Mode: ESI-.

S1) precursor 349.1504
59.0138:100[C2H3O2-] 61.9883:34
Annotation: Ion formula C15H25O9-; adduct and structure open. Collision energy 27.5.

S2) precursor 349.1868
59.0138:29[C2H3O2-] 61.9883:4 71.0139:18[C3H3O2-] 85.0296:4[C4H5O2-] 89.0245:13[C3H5O3-] 101.0246:12[C4H5O3-] 111.0455:3[C6H7O2-] 113.0248:6[C5H5O3-] 119.0352:5[C4H7O4-] 141.1288:26[C9H17O-] 169.0499:2[C8H9O4- (loss of C8H20O4)] 169.1235:5[C10H17O2- (loss of C6H12O6)] 183.1390:2[C11H19O2- (loss of C5H10O6)] 187.1341:52[C10H19O3- (loss of C6H10O5)] 188.1378:3 349.1877:100[C16H29O8- (precursor)]
Annotation: C16H29O8-; most likely C16H30O8 as [M-H]-. No structure assigned. Class: Fatty Acyls. Collision energy 27.5.
Ranked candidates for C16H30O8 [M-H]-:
CCCCCCCCC(OC1OC(CO)C(O)C(O)C1O)C(=O)O (in silico): 0.16
something else: 0.84

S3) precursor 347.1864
111.0453:37[C6H7O2-] 123.0454:2[C7H7O2-] 125.0248:2[C6H5O3-] 151.0040:3 165.0559:6[C9H9O3- (loss of C11H18O2)] 179.0716:8[C10H11O3- (loss of C10H16O2)] 193.0871:4[C11H13O3- (loss of C9H14O2)] 195.0661:2[C10H11O4- (loss of C10H16O)] 198.0534:2 208.0741:4[C11H12O4-•] 212.0688:3 221.0820:18[C12H13O4- (loss of C8H14O)] 267.0295:2 347.1864:100[C20H27O5- (precursor)]
Annotation: Ion formula C20H27O5-; adduct and structure open. Collision energy 27.5.

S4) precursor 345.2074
57.0344:1[C3H5O-] 111.0453:7[C6H7O2-] 123.0454:2[C7H7O2-] 123.0818:5[C8H11O-] 137.0248:2[C7H5O3-] 151.0403:3[C8H7O3- (loss of C13H22O)] 163.0401:2[C9H7O3- (loss of C12H22O)] 165.0921:2[C10H13O2- (loss of C11H16O2)] 166.0271:2 205.0867:2[C12H13O3- (loss of C9H16O)] 208.0742:8[C11H12O4-•] 209.0813:3[C11H13O4- (loss of C10H16)] 219.0665:7[C12H11O4- (loss of C9H18)] 221.0819:19[C12H13O4- (loss of C9H16)] 222.0872:2 233.0818:33[C13H13O4- (loss of C8H16)] 233.1543:2[C15H21O2- (loss of C6H8O2)] 234.0862:3 261.1129:2[C15H17O4- (loss of C6H12)] 275.1279:2 275.1650:4[C17H23O3- (loss of C4H6O)] 276.1352:3 299.2024:2[C20H27O2- (loss of CH2O2)] 301.2165:6[C20H29O2- (loss of CO2)] 345.2069:100[C21H29O4- (precursor)]
Annotation: Ion formula C21H29O4-; adduct and structure open. Collision energy 27.5.

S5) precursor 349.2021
57.0345:6[C3H5O-] 85.0296:47[C4H5O2-] 85.0660:27[C5H9O-] 87.0452:6[C4H7O2-] 111.0454:5[C6H7O2-] 113.0610:15[C6H9O2-] 127.0768:4[C7H11O2-] 137.0612:4[C8H9O2-] 139.0404:2[C7H7O3-] 155.0716:38[C8H11O3- (loss of C12H18O2)] 156.0748:2 191.0717:5[C11H11O3- (loss of C9H18O2)] 192.0794:3 206.0950:6[C12H14O3-•] 207.0665:2[C11H11O4- (loss of C9H18O)] 261.1494:8[C16H21O3- (loss of C4H8O2)] 263.1289:3[C15H19O4- (loss of C5H10O)] 289.1081:9 307.1182:2 331.1915:45[C20H27O4- (loss of H2O)] 332.1950:6 333.1703:3[C19H25O5- (loss of CH4)] 349.2021:100[C20H29O5- (precursor)]
Annotation: C20H29O5-; most likely C20H30O5 as [M-H]-. No structure assigned. Collision energy 27.5.
Ranked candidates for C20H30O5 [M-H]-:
CC(C)=CCC1C(=O)C(C(=O)C(C)C)C(=O)C1(O)C(=O)CCC(C)C: 0.27
CC(C)=CCC1C(=O)C(C(=O)C(C)C)=C(O)C1(O)CCC=C(C)CO: 0.07
something else: 0.66

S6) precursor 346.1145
59.0138:17[C2H3O2-] 71.0138:9[C3H3O2-] 112.0406:32[C5H6NO2-] 124.0406:12[C6H6NO2-] 140.0719:4[C7H10NO2-] 154.0510:7[C7H8NO3- (loss of C7H12O6)] 166.0511:100[C8H8NO3- (loss of C6H12O6)] 167.0544:5 182.0824:28[C9H12NO3- (loss of C5H8O6)] 184.0618:12[C8H10NO4- (loss of C6H10O5)] 226.0724:9[C10H12NO5- (loss of C4H8O4)] 328.1050:4[C14H18NO8- (loss of H2O)] 346.1149:28[C14H20NO9- (precursor)]
Annotation: C14H20NO9-; most likely C14H21NO9 as [M-H]-. No structure assigned. Collision energy 27.5.

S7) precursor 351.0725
67.0189:7[C4H3O-] 85.0297:6[C4H5O2-] 87.0088:13[C3H3O3-] 93.0347:50[C6H5O-] 95.0503:4[C6H7O-] 105.0348:16[C7H5O-] 107.0506:5[C7H7O-] 109.0296:18[C6H5O2-] 111.0454:10[C6H7O2-] 123.0458:6[C7H7O2-] 133.0298:100[C8H5O2-] 134.0327:5 135.0455:31[C8H7O2-] 150.0322:5 173.0458:52[C7H9O5- (loss of C9H6O4)] 177.0195:40[C9H5O4- (loss of C7H10O5)] 179.0351:12[C9H7O4- (loss of C7H8O5)] 191.0563:64 215.0563:49[C9H11O6- (loss of C7H4O3)] 307.0814:7 351.0724:30[C16H15O9- (precursor)]
Annotation: Ion formula C16H15O9-; adduct and structure open. Collision energy 27.5.

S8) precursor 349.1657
57.0344:5[C3H5O-] 59.0138:3[C2H3O2-] 67.0190:1[C4H3O-] 69.0346:1[C4H5O-] 71.0137:1[C3H3O2-] 83.0140:4[C4H3O2-] 83.0503:2[C5H7O-] 85.0296:7[C4H5O2-] 93.0347:2[C6H5O-] 95.0141:2[C5H3O2-] 95.0503:2[C6H7O-] 111.0453:8[C6H7O2-] 113.0246:3[C5H5O3-] 127.0403:2[C6H7O3-] 137.0245:1[C7H5O3-] 149.0973:1[C10H13O-] 153.0197:2[C7H5O4- (loss of C12H20O2)] 155.0353:31[C7H7O4- (loss of C12H18O2)] 156.0388:1 163.0404:4[C9H7O3- (loss of C10H18O3)] 164.0481:4[C9H8O3-•] 177.0191:2[C9H5O4- (loss of C10H20O2)] 191.0352:3[C10H7O4- (loss of C9H18O2)] 192.0433:2 193.1232:1[C12H17O2- (loss of C7H8O4)] 206.0586:8[C11H10O4-•] 237.1495:9[C14H21O3- (loss of C5H4O3)] 247.1338:2[C15H19O3- (loss of C4H6O3)] 265.1443:5[C15H21O4- (loss of C4H4O2)] 289.1450:5[C17H21O4- (loss of C2H4O2)] 303.1608:3[C18H23O4- (loss of CH2O2)] 305.1754:2[C18H25O4- (loss of CO2)] 307.1547:1[C17H23O5- (loss of C2H2O)] 331.1552:14[C19H23O5- (loss of H2O)] 332.1583:1 349.1655:100[C19H25O6- (precursor)]
Annotation: Ion formula C19H25O6-; adduct and structure open. Collision energy 27.5.

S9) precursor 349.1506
59.0138:100[C2H3O2-] 71.0138:5[C3H3O2-]
Annotation: Ion formula C15H25O9-; adduct and structure open. Collision energy 27.5.

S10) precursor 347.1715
59.0138:44[C2H3O2-] 71.0139:25[C3H3O2-] 72.9931:5[C2HO3-] 85.0295:5[C4H5O2-] 89.0245:20[C3H5O3-] 101.0245:18[C4H5O3-] 113.0247:8[C5H5O3-] 119.0351:12[C4H7O4-] 139.1129:5[C9H15O-] 167.1079:88[C10H15O2- (loss of C6H12O6)] 168.1112:7 185.1185:22[C10H17O3- (loss of C6H10O5)] 347.1710:100[C16H27O8- (precursor)]
Annotation: C16H27O8-; most likely C16H28O8 as [M-H]-. No structure assigned. Collision energy 27.5.

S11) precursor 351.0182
63.0239:2[C5H3-] 65.0032:4[C4HO-] 79.9572:2 83.0139:3[C4H3O2-] 107.0141:8 119.0505:13[C8H7O-] 124.0166:2 151.0039:34 165.0197:1[C8H5O4- (loss of C7H6O4S)] 177.0198:2[C9H5O4- (loss of C6H6O4S)] 203.9736:9[C6H4O6S-•] 218.9606:6 230.9606:11 231.9664:1 241.0508:1[C14H9O4- (loss of CH2O4S)] 269.0455:2[C15H9O5- (loss of H2O3S)] 271.0612:12[C15H11O5- (loss of SO3)] 351.0181:100[C15H11O8S- (precursor)]
Annotation: C15H11O8S-; most likely C15H12O8S as [M-H]-. No structure assigned. Collision energy 27.5.
Ranked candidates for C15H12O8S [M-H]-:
Naringenin 7-sulfate, O=C1CC(c2ccc(O)cc2)Oc2cc(OS(=O)(=O)O)cc(O)c21: 0.10
O=C1CC(c2ccc(O)cc2)Oc2cc(O)cc(OS(=O)(=O)O)c21: 0.04
something else: 0.86

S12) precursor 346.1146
59.0138:38[C2H3O2-] 61.9884:40 71.0139:6[C3H3O2-] 72.9931:50[C2HO3-] 73.0294:7[C3H5O2-] 75.0087:38[C2H3O3-] 89.0246:5[C3H5O3-] 101.0246:6[C4H5O3-] 113.0247:5[C5H5O3-] 155.0872:6[C12H11- (loss of C2H9NO9)] 199.0759:17[C13H11O2- (loss of CH9NO7)] 227.0714:16 239.1288:86[C13H19O4- (loss of CHNO5)] 240.1316:6 283.1187:100 284.1221:15
Annotation: The ion is best explained as C14H20NO9-. Collision energy 27.5.

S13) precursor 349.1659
57.0345:3[C3H5O-] 59.0138:3[C2H3O2-] 71.0502:3[C4H7O-] 83.0504:2[C5H7O-] 85.0659:4[C5H9O-] 87.0452:1[C4H7O2-] 111.0453:14[C6H7O2-] 123.0092:8 125.0250:2[C6H5O3-] 125.0610:17[C7H9O2-] 137.0248:6[C7H5O3-] 137.0974:1[C9H13O-] 138.0327:5[C7H6O3-•] 141.0925:3[C8H13O2-] 151.0764:2[C9H11O2- (loss of C10H14O4)] 152.0483:4[C8H8O3-•] 153.0555:2[C8H9O3- (loss of C11H16O3)] 165.1288:1[C11H17O- (loss of C8H8O5)] 170.0226:4[C7H6O5-•] 179.0353:3[C9H7O4- (loss of C10H18O2)] 179.1080:2[C11H15O2- (loss of C8H10O4)] 180.0431:14[C9H8O4-•] 181.0872:2[C10H13O3- (loss of C9H12O3)] 207.1024:2[C12H15O3- (loss of C7H10O3)] 221.0818:2[C12H13O4- (loss of C7H12O2)] 223.0972:2[C12H15O4- (loss of C7H10O2)] 235.0969:2[C13H15O4- (loss of C6H10O2)] 236.1054:26[C13H16O4-•] 237.1093:2 249.1129:2[C14H17O4- (loss of C5H8O2)] 261.1500:2[C16H21O3- (loss of C3H4O3)] 261.1862:4[C17H25O2- (loss of C2O4)] 287.2018:2 305.1761:5[C18H25O4- (loss of CO2)] 331.1550:2[C19H23O5- (loss of H2O)] 349.1656:100[C19H25O6- (precursor)]
Annotation: Ion formula C19H25O6-; adduct and structure open. Collision energy 27.5.

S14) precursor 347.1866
111.0454:41[C6H7O2-] 123.0455:2[C7H7O2-] 165.0560:5[C9H9O3- (loss of C11H18O2)] 179.0717:8[C10H11O3- (loss of C10H16O2)] 193.0874:5[C11H13O3- (loss of C9H14O2)] 195.0664:2[C10H11O4- (loss of C10H16O)] 208.0742:5[C11H12O4-•] 212.0694:4 221.0821:21[C12H13O4- (loss of C8H14O)] 347.1866:100[C20H27O5- (precursor)]
Annotation: Ion formula C20H27O5-; adduct and structure open. Collision energy 27.5.

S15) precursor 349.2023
57.0345:7[C3H5O-] 59.0138:2[C2H3O2-] 85.0296:47[C4H5O2-] 85.0659:26[C5H9O-] 87.0452:5[C4H7O2-] 111.0453:5[C6H7O2-] 113.0610:16[C6H9O2-] 127.0768:3[C7H11O2-] 137.0610:4[C8H9O2-] 139.0404:3[C7H7O3-] 155.0716:39[C8H11O3- (loss of C12H18O2)] 191.0715:5[C11H11O3- (loss of C9H18O2)] 192.0789:3 206.0949:6[C12H14O3-•] 207.0666:2[C11H11O4- (loss of C9H18O)] 217.1237:2[C14H17O2- (loss of C6H12O3)] 261.1491:7[C16H21O3- (loss of C4H8O2)] 263.1287:4[C15H19O4- (loss of C5H10O)] 289.1082:9 307.1185:2 331.1914:47[C20H27O4- (loss of H2O)] 332.1950:5 333.1706:4[C19H25O5- (loss of CH4)] 349.2021:100[C20H29O5- (precursor)]
Annotation: C20H29O5-; most likely C20H30O5 as [M-H]-. No structure assigned. Collision energy 27.5.
Ranked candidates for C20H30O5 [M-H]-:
CC(C)=CCC1C(=O)C(C(=O)C(C)C)C(=O)C1(O)C(=O)CCC(C)C: 0.27
CC(C)=CCC1C(=O)C(C(=O)C(C)C)=C(O)C1(O)CCC=C(C)CO: 0.07
something else: 0.66

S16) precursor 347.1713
59.0138:100[C2H3O2-] 71.0139:62[C3H3O2-] 72.9932:5[C2HO3-] 85.0296:11[C4H5O2-] 89.0246:68[C3H5O3-] 95.0138:4[C5H3O2-] 101.0246:34[C4H5O3-] 113.0247:25[C5H5O3-] 119.0352:30[C4H7O4-] 143.0353:5[C6H7O4-] 167.1080:32[C10H15O2- (loss of C6H12O6)] 179.0564:8[C6H11O6- (loss of C10H16O2)] 185.1183:6[C10H17O3- (loss of C6H10O5)] 347.1721:7[C16H27O8- (precursor)]
Annotation: C16H27O8-; most likely C16H28O8 as [M-H]-. No structure assigned. Collision energy 27.5.

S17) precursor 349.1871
55.0188:2[C3H3O-] 59.0138:11[C2H3O2-] 71.0139:12[C3H3O2-] 73.0295:2[C3H5O2-] 83.0140:2[C4H3O2-] 85.0296:5[C4H5O2-] 101.0245:5[C4H5O3-] 113.0248:2[C5H5O3-] 141.1288:6[C9H17O-] 187.1342:34[C10H19O3- (loss of C6H10O5)] 188.1377:2 331.1761:3[C16H27O7- (loss of H2O)] 349.1869:100[C16H29O8- (precursor)]
Annotation: C16H29O8-; most likely C16H30O8 as [M-H]-. No structure assigned. Class: Fatty Acyls. Collision energy 27.5.
Ranked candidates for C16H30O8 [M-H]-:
CCCCCCCCC(OC1OC(CO)C(O)C(O)C1O)C(=O)O (in silico): 0.16
something else: 0.84

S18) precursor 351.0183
65.0033:4[C4HO-] 83.0139:3[C4H3O2-] 93.0349:2[C6H5O-] 107.0141:8 119.0504:21[C8H7O-] 133.0297:4[C8H5O2-] 135.0455:6[C8H7O2-] 151.0039:39 165.0194:3[C8H5O4- (loss of C7H6O4S)] 177.0196:2[C9H5O4- (loss of C6H6O4S)] 185.0608:2[C12H9O2- (loss of C3H2O6S)] 187.0409:2[C11H7O3- (loss of C4H4O5S)] 203.9733:3 218.9606:3 227.0711:2[C14H11O3- (loss of CO5S)] 230.9604:6 241.0508:5[C14H9O4- (loss of CH2O4S)] 269.0453:4[C15H9O5- (loss of H2O3S)] 271.0612:17[C15H11O5- (loss of SO3)] 351.0181:100[C15H11O8S- (precursor)]
Annotation: C15H11O8S-; most likely C15H12O8S as [M-H]-. No structure assigned. Collision energy 27.5.
Ranked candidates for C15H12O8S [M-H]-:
Naringenin 7-sulfate, O=C1CC(c2ccc(O)cc2)Oc2cc(OS(=O)(=O)O)cc(O)c21: 0.10
O=C1CC(c2ccc(O)cc2)Oc2cc(O)cc(OS(=O)(=O)O)c21: 0.04
something else: 0.86

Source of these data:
Study organism: Hypericum longistylum
MS platform: Q Exactive
Project: Reference metabolome of Hypericum longistylum, several tissues, redundant spectra removed
